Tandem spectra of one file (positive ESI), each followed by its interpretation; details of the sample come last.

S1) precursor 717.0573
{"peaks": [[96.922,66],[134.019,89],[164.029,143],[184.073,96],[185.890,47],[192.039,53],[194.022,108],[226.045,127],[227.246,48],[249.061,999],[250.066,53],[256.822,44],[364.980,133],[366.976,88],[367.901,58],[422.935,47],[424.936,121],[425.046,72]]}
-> Not annotated. RT = 0.8 min Collision energy 25.

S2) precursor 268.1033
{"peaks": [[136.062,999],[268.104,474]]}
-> Best structure, with high confidence: Adenosine, Nc1ncnc2c1ncn2C1OC(CO)C(O)C1O (C10H13N5O4, [M+H]+). (p = 0.90). RT = 0.8 min Collision energy 25.
Structure candidates for C10H13N5O4 [M+H]+, most likely first: 0.90 Adenosine, Nc1ncnc2c1ncn2C1OC(CO)C(O)C1O; 0.10 not listed

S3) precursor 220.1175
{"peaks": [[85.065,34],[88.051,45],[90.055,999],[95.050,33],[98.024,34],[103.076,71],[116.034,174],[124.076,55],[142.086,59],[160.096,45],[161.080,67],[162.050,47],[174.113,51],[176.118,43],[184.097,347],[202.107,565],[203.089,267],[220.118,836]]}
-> Composition C9H18NO5+; not identified further. (p = 1.00). RT = 0.8 min Collision energy 25.

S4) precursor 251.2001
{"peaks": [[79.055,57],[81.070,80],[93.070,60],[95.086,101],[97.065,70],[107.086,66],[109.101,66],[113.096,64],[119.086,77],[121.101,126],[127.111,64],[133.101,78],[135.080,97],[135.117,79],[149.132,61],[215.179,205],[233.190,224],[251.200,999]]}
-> Composition C16H27O2+; not identified further. (p = 1.00). RT = 0.6 min Collision energy 25.

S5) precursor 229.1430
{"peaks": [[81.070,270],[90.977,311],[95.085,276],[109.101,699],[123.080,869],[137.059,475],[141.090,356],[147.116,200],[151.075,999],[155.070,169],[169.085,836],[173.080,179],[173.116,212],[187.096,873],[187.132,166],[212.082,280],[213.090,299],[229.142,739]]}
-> Fragment formulas: 187.096 C9H15O4+, 169.085 C9H13O3+, 151.075 C9H11O2+, 141.090 C8H13O2+, 123.080 C8H11O+, 109.101 C8H13+. Likely formula C12H20O4 ([M+H]+, ion C12H21O4+). (p = 0.91). RT = 0.7 min Collision energy 25.

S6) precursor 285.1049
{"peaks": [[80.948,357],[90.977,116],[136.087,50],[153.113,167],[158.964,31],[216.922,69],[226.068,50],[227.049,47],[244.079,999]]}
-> Composition C10H18N2NaO6+; not identified further. Another ion of the same compound would help confirm this. (p = 0.95). RT = 0.8 min Collision energy 25.

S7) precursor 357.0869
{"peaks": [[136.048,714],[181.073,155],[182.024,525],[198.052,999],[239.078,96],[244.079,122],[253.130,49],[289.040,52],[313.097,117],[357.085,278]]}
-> Penicillin G, CC1(C)SC2C(NC(=O)Cc3ccccc3)C(=O)N2C1C(=O)O or a close isomer (C16H18N2O4S, [M+Na]+). (p = 0.92). RT = 0.8 min Collision energy 25.
Structure candidates for C16H18N2O4S [M+Na]+, most likely first: 0.46 Penicillin G, CC1(C)SC2C(NC(=O)Cc3ccccc3)C(=O)N2C1C(=O)O; 0.04 benzylpenillic acid, CC1(C)SC2C(C(=O)O)N=C(Cc3ccccc3)N2C1C(=O)O; 0.03 COC1(N=Cc2ccccc2)C(=O)N2C(C(=O)O)C(C)(C)SC21; 0.47 not listed

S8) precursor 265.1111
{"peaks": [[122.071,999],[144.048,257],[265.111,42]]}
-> Peaks explained: 144.048 C6H10NOS+, 122.071 C6H8N3+. Composition C12H17N4OS+; not identified further. Class: Diazines. (p = 1.00). RT = 0.8 min Collision energy 25.

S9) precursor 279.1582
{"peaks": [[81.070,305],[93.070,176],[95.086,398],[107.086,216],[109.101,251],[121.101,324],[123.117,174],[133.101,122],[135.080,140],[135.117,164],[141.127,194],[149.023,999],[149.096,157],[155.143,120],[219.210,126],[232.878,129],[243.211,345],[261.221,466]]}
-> Likely formula C16H22O4 ([M+H]+, ion C16H23O4+). (p = 1.00). RT = 0.8 min Collision energy 25.
Structure candidates for C16H22O4 [M+H]+, most likely first: 0.20 Dibutyl phthalate, CCCCOC(=O)c1ccccc1C(=O)OCCCC; 0.04 Octyl hydrogen phthalate, CCCCCCCCOC(=O)c1ccccc1C(=O)O; 0.04 MEHP, CCCCC(CC)COC(=O)c1ccccc1C(=O)O; 0.03 Diisobutyl phthalate, CC(C)COC(=O)c1ccccc1C(=O)OCC(C)C; 0.69 not listed

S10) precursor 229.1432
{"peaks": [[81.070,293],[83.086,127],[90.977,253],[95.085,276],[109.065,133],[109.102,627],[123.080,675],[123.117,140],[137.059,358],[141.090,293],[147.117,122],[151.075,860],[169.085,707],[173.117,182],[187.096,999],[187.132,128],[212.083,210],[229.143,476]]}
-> Assigned ions: 187.096 C9H15O4+, 169.085 C9H13O3+, 151.075 C9H11O2+, 123.080 C8H11O+. Likely formula C12H20O4 ([M+H]+, ion C12H21O4+). (p = 0.91). RT = 0.3 min Collision energy 25.

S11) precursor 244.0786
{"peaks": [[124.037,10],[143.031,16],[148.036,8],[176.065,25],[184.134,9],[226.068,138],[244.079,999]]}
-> Peaks explained: 226.068 C8H13NNaO5+, 143.031 C4H8NaO4+, 124.037 C4H7NNaO2+. Likely formula C8H15NO6 ([M+Na]+, ion C8H15NNaO6+). (p = 0.99). RT = 0.8 min Collision energy 25.
Structure candidates for C8H15NO6 [M+Na]+, most likely first: 0.30 N-Acetyl-D-Mannosamine, CC(=O)NC(C=O)C(O)C(O)C(O)CO; 0.07 N-acetylglucosamine, CC(=O)NC1C(O)OC(CO)C(O)C1O; 0.63 not listed

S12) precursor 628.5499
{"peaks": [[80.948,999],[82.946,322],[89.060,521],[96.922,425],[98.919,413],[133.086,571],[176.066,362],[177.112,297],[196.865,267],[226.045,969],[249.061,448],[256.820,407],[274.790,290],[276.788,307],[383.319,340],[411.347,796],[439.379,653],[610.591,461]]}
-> Level 3: TG 34:0 | C37H70O6 | [M+NH4]+. RT = 0.8 min Collision energy 25.

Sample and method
Sample origin: Homo sapiens
Instrument: ABI Sciex 6600 TripleTOF
Run details: strain: PLC/PRF/5 (PLC) hepatocellular carcinoma cell line; material: Cultured cells; genotype: wild type; chromatography: HILIC; ACQUITY UPLC BEH Amide (100 x 2.1mm,1.7um)
Dataset: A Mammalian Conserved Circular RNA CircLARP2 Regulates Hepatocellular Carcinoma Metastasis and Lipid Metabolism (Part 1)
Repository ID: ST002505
